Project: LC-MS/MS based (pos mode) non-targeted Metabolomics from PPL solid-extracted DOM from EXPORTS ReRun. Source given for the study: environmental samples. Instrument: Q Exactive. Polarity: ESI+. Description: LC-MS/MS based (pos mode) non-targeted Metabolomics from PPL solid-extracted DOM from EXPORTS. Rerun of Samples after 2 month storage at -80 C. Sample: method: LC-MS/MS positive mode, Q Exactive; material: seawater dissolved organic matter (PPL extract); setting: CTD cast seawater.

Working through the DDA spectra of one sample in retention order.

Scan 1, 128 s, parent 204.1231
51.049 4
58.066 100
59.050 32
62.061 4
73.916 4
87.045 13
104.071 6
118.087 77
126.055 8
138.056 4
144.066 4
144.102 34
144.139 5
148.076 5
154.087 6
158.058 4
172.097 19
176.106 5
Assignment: The ion is C9H18NO4+. (p = 1.00).
Assigned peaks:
- 172.097 = C8H14NO3+ loss of CH4O
- 154.087 = C8H12NO2+ loss of CH6O2
- 144.102 = C7H14NO2+ loss of C2H4O2
- 144.066 = C6H10NO3+ loss of C3H8O
- 138.056 = C7H8NO2+ loss of C2H10O2
- 126.055 = C6H8NO2+ loss of C3H10O2
- 118.087 = C5H12NO2+ loss of C4H6O2
- 104.071 = C4H10NO2+
- 87.045 = C4H7O2+
- 59.050 = C3H7O+
- 58.066 = C3H8N+

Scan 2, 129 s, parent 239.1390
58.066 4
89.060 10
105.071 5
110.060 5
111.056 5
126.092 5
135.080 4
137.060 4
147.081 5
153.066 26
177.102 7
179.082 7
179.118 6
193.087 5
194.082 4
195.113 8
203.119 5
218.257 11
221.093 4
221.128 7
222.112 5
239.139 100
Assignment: The ion is C12H19N2O3+. (p = 0.97).
Assigned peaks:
- 239.139 = C12H19N2O3+ precursor
- 203.119 = C12H15N2O+ loss of 2 H2O
- 195.113 = C10H15N2O2+ loss of C2H4O
- 194.082 = C10H12NO3+ loss of C2H7N
- 193.087 = C11H13O3+ loss of CH6N2
- 179.118 = C10H15N2O+ loss of C2H4O2
- 179.082 = C9H11N2O2+ loss of C3H8O
- 177.102 = C10H13N2O+ loss of C2H6O2
- 153.066 = C7H9N2O2+ loss of C5H10O
- 147.081 = C10H11O+ loss of C2H8N2O2
- 137.060 = C8H9O2+
- 135.080 = C9H11O+
- 126.092 = C7H12NO+
- 111.056 = C5H7N2O+
- 110.060 = C6H8NO+
- 105.071 = C8H9+
- 58.066 = C3H8N+

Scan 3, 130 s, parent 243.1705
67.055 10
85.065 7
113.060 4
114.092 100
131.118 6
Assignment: C12H23N2O3+; most likely C12H22N2O3 as [M+H]+. No structure assigned. (p = 0.85).
Assigned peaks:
- 131.118 = C6H15N2O+
- 114.092 = C6H12NO+
- 113.060 = C6H9O2+
- 85.065 = C5H9O+
- 67.055 = C5H7+

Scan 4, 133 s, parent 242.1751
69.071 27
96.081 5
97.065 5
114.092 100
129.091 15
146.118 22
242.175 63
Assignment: The ion is C13H24NO3+. (p = 0.99).
Assigned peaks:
- 242.175 = C13H24NO3+ precursor
- 146.118 = C7H16NO2+ loss of C6H8O
- 129.091 = C7H13O2+
- 114.092 = C6H12NO+
- 97.065 = C6H9O+
- 96.081 = C6H10N+
- 69.071 = C5H9+

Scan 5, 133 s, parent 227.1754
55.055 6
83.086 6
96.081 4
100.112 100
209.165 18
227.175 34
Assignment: The ion is C12H23N2O2+. (p = 1.00).
Assigned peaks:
- 227.175 = C12H23N2O2+ precursor
- 209.165 = C12H21N2O+ loss of H2O
- 100.112 = C6H14N+
- 83.086 = C6H11+
- 55.055 = C4H7+

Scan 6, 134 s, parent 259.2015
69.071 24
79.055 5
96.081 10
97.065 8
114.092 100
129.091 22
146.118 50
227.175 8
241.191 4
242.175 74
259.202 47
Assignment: C13H27N2O3+; most likely C13H26N2O3 as [M+H]+. No structure assigned. (p = 0.99).
Assigned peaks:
- 259.202 = C13H27N2O3+ precursor
- 242.175 = C13H24NO3+ loss of NH3
- 227.175 = C12H23N2O2+ loss of CH4O
- 146.118 = C7H16NO2+
- 129.091 = C7H13O2+
- 114.092 = C6H12NO+
- 97.065 = C6H9O+
- 96.081 = C6H10N+
- 79.055 = C6H7+
- 69.071 = C5H9+
Ranked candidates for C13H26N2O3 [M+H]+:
- methyl 6-(6-aminohexanoylamino)hexanoate, COC(=O)CCCCCNC(=O)CCCCCN (in silico) (0.14)
- none of these (0.86)

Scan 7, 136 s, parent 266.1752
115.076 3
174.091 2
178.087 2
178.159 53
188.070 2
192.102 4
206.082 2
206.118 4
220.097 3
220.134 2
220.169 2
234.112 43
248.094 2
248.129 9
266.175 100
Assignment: The ion is C15H24NO3+. (p = 0.99).
Assigned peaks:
- 266.175 = C15H24NO3+ precursor
- 206.118 = C12H16NO2+ loss of C3H8O
- 192.102 = C11H14NO2+ loss of C4H10O
- 178.159 = C12H20N+ loss of C3H4O3
- 115.076 = C6H11O2+

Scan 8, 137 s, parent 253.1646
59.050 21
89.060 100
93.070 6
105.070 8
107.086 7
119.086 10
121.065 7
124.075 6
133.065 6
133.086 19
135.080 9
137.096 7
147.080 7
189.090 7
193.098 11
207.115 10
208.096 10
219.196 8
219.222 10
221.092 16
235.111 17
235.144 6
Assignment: C11H25O6+; most likely C11H24O6 as [M+H]+. No structure assigned. Likely class: Organooxygen compounds. (p = 0.96).
Assigned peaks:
- 137.096 = C9H13O+
- 135.080 = C9H11O+
- 133.086 = C6H13O3+
- 133.065 = C9H9O+
- 121.065 = C8H9O+
- 119.086 = C9H11+
- 107.086 = C8H11+
- 105.070 = C8H9+
- 93.070 = C7H9+
- 89.060 = C4H9O2+
- 59.050 = C3H7O+
Ranked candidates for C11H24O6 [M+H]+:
- CC(CO)OCCOCCOCCOCCO (in silico) (0.07)
- OCCCOCCOCCOCCOCCO (in silico) (0.03)
- none of these (0.90)

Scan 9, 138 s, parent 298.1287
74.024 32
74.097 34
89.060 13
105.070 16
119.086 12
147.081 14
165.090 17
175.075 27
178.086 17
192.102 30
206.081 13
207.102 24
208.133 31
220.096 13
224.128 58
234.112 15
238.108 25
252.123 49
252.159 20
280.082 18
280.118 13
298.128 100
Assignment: C14H20NO6+; most likely C14H19NO6 as [M+H]+. No structure assigned. (p = 0.93).
Assigned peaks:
- 298.128 = C14H20NO6+ precursor
- 280.118 = C14H18NO5+ loss of H2O
- 252.123 = C13H18NO4+ loss of CH2O2
- 238.108 = C12H16NO4+ loss of C2H4O2
- 224.128 = C12H18NO3+ loss of C2H2O3
- 207.102 = C12H15O3+ loss of C2H5NO3
- 206.081 = C11H12NO3+ loss of C3H8O3
- 192.102 = C11H14NO2+
- 178.086 = C10H12NO2+
- 147.081 = C10H11O+
- 119.086 = C9H11+
- 105.070 = C8H9+
- 89.060 = C4H9O2+
- 74.097 = C4H12N+
- 74.024 = C2H4NO2+

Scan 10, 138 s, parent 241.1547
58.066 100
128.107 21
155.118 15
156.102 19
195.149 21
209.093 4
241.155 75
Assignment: The ion is C12H21N2O3+. (p = 0.99).
Assigned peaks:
- 241.155 = C12H21N2O3+ precursor
- 195.149 = C11H19N2O+ loss of CH2O2
- 156.102 = C8H14NO2+ loss of C4H7NO
- 155.118 = C8H15N2O+ loss of C4H6O2
- 128.107 = C7H14NO+
- 58.066 = C3H8N+

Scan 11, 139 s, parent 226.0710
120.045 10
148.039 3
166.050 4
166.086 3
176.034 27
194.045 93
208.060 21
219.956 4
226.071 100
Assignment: C10H12NO5+; most likely C10H11NO5 as [M+H]+. No structure assigned. (p = 0.96).
Assigned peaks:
- 226.071 = C10H12NO5+ precursor
- 208.060 = C10H10NO4+ loss of H2O
- 194.045 = C9H8NO4+ loss of CH4O
- 176.034 = C9H6NO3+ loss of CH6O2
- 120.045 = C7H6NO+

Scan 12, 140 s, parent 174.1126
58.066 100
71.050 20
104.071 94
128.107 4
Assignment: C8H16NO3+; most likely C8H15NO3 as [M+H]+. No structure assigned. (p = 0.99).
Assigned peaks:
- 128.107 = C7H14NO+ loss of CH2O2
- 104.071 = C4H10NO2+ loss of C4H6O
- 71.050 = C4H7O+
- 58.066 = C3H8N+

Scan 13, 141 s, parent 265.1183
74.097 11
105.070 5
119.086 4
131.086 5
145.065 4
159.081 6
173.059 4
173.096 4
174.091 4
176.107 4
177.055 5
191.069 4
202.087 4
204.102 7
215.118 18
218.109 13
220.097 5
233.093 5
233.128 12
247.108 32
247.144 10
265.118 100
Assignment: The ion is C13H17N2O4+. (p = 0.98).
Assigned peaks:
- 265.118 = C13H17N2O4+ precursor
- 247.108 = C13H15N2O3+ loss of H2O
- 233.093 = C12H13N2O3+ loss of CH4O
- 220.097 = C12H14NO3+ loss of CH3NO
- 204.102 = C12H14NO2+ loss of CH3NO2
- 202.087 = C12H12NO2+ loss of CH5NO2
- 177.055 = C10H9O3+ loss of C3H8N2O
- 176.107 = C11H14NO+ loss of C2H3NO3
- 174.091 = C11H12NO+ loss of C2H5NO3
- 173.096 = C12H13O+ loss of CH4N2O3
- 173.059 = C11H9O2+ loss of C2H8N2O2
- 159.081 = C11H11O+
- 145.065 = C10H9O+
- 131.086 = C10H11+
- 119.086 = C9H11+
- 105.070 = C8H9+
- 74.097 = C4H12N+

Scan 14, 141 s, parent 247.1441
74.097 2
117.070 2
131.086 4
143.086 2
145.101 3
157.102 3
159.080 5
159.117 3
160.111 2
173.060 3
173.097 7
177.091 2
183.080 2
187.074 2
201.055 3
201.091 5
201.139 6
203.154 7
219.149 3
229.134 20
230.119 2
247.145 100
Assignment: The ion is C14H19N2O2+. (p = 0.98).
Assigned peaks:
- 247.145 = C14H19N2O2+ precursor
- 230.119 = C14H16NO2+ loss of NH3
- 229.134 = C14H17N2O+ loss of H2O
- 219.149 = C13H19N2O+ loss of CO
- 203.154 = C13H19N2+ loss of CO2
- 201.139 = C13H17N2+ loss of CH2O2
- 201.091 = C13H13O2+ loss of CH6N2
- 177.091 = C11H13O2+ loss of C3H6N2
- 173.097 = C12H13O+ loss of C2H6N2O
- 173.060 = C11H9O2+ loss of C3H10N2
- 159.117 = C12H15+ loss of C2H4N2O2
- 159.080 = C11H11O+ loss of C3H8N2O
- 157.102 = C12H13+ loss of C2H6N2O2
- 145.101 = C11H13+
- 143.086 = C11H11+
- 131.086 = C10H11+
- 117.070 = C9H9+
- 74.097 = C4H12N+

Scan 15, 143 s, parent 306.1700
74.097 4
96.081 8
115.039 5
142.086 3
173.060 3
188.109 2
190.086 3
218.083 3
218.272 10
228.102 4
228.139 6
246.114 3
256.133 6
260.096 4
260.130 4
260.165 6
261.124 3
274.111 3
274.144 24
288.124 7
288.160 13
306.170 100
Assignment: The ion is C17H24NO4+. (p = 0.96).
Assigned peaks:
- 306.170 = C17H24NO4+ precursor
- 288.160 = C17H22NO3+ loss of H2O
- 274.144 = C16H20NO3+ loss of CH4O
- 260.165 = C16H22NO2+ loss of CH2O2
- 246.114 = C14H16NO3+ loss of C3H8O
- 228.139 = C15H18NO+ loss of C2H6O3
- 228.102 = C14H14NO2+ loss of C3H10O2
- 190.086 = C11H12NO2+
- 173.060 = C11H9O2+
- 142.086 = C7H12NO2+
- 115.039 = C5H7O3+
- 96.081 = C6H10N+
- 74.097 = C4H12N+

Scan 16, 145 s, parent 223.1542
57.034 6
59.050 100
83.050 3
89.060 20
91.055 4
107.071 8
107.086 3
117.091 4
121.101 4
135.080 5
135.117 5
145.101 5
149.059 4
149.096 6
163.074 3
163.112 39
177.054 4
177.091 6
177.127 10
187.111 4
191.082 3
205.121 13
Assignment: C10H23O5+; most likely C10H22O5 as [M+H]+. No structure assigned. (p = 0.98).
Assigned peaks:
- 135.080 = C9H11O+ loss of CH12O4
- 121.101 = C9H13+
- 117.091 = C6H13O2+
- 107.071 = C4H11O3+
- 89.060 = C4H9O2+
- 59.050 = C3H7O+
- 57.034 = C3H5O+

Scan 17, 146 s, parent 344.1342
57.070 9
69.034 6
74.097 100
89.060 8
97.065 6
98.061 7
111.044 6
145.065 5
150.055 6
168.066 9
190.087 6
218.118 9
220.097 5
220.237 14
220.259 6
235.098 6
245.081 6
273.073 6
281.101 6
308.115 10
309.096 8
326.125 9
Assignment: Ion formula probably C15H22NO8+. (p = 0.85).
Assigned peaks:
- 326.125 = C15H20NO7+ loss of H2O
- 245.081 = C14H13O4+ loss of CH9NO4
- 235.098 = C13H15O4+
- 220.097 = C12H14NO3+
- 218.118 = C13H16NO2+
- 190.087 = C11H12NO2+
- 168.066 = C8H10NO3+
- 150.055 = C8H8NO2+
- 145.065 = C10H9O+
- 111.044 = C6H7O2+
- 98.061 = C5H8NO+
- 97.065 = C6H9O+
- 89.060 = C4H9O2+
- 74.097 = C4H12N+
- 69.034 = C4H5O+
- 57.070 = C4H9+

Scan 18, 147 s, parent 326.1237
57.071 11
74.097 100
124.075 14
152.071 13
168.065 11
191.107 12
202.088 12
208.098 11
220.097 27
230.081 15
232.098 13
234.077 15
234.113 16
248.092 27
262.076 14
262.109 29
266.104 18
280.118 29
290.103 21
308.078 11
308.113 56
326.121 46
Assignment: C15H20NO7+; most likely C15H19NO7 as [M+H]+. No structure assigned. (p = 0.91).
Assigned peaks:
- 326.121 = C15H20NO7+ precursor
- 308.113 = C15H18NO6+ loss of H2O
- 290.103 = C15H16NO5+ loss of 2 H2O
- 280.118 = C14H18NO5+ loss of CH2O2
- 266.104 = C13H16NO5+ loss of C2H4O2
- 262.109 = C14H16NO4+ loss of CH2O2 + H2O
- 248.092 = C13H14NO4+ loss of C2H6O3
- 234.113 = C13H16NO3+ loss of C2H4O4
- 234.077 = C12H12NO4+ loss of C3H8O3
- 232.098 = C13H14NO3+ loss of C2H6O4
- 220.097 = C12H14NO3+
- 208.098 = C11H14NO3+
- 191.107 = C12H15O2+
- 152.071 = C8H10NO2+
- 124.075 = C7H10NO+
- 74.097 = C4H12N+
- 57.071 = C4H9+
Ranked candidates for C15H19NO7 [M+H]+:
- O=C(O)CCCC(NC(Cc1ccc(O)cc1)C(=O)O)C(=O)O (0.20)
- CC(=O)OC(C)C(NC(Cc1ccc(O)cc1)C(=O)O)C(=O)O (0.04)
- none of these (0.76)

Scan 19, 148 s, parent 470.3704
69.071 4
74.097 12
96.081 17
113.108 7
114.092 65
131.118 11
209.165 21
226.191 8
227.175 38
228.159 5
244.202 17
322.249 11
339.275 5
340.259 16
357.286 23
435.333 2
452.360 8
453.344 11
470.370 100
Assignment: The ion is C24H48N5O4+. Likely class: Carboxylic acids and derivatives. (p = 0.99).
Assigned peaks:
- 470.370 = C24H48N5O4+ precursor
- 453.344 = C24H45N4O4+ loss of NH3
- 452.360 = C24H46N5O3+ loss of H2O
- 357.286 = C18H37N4O3+
- 244.202 = C12H26N3O2+
- 228.159 = C12H22NO3+
- 227.175 = C12H23N2O2+
- 226.191 = C12H24N3O+
- 209.165 = C12H21N2O+
- 131.118 = C6H15N2O+
- 114.092 = C6H12NO+
- 113.108 = C6H13N2+
- 96.081 = C6H10N+
- 74.097 = C4H12N+
- 69.071 = C5H9+

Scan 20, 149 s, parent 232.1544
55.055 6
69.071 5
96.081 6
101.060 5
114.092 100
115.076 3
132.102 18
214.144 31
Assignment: The ion is C11H22NO4+. (p = 1.00).
Assigned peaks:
- 214.144 = C11H20NO3+ loss of H2O
- 132.102 = C6H14NO2+
- 114.092 = C6H12NO+
- 101.060 = C5H9O2+
- 96.081 = C6H10N+
- 69.071 = C5H9+
- 55.055 = C4H7+
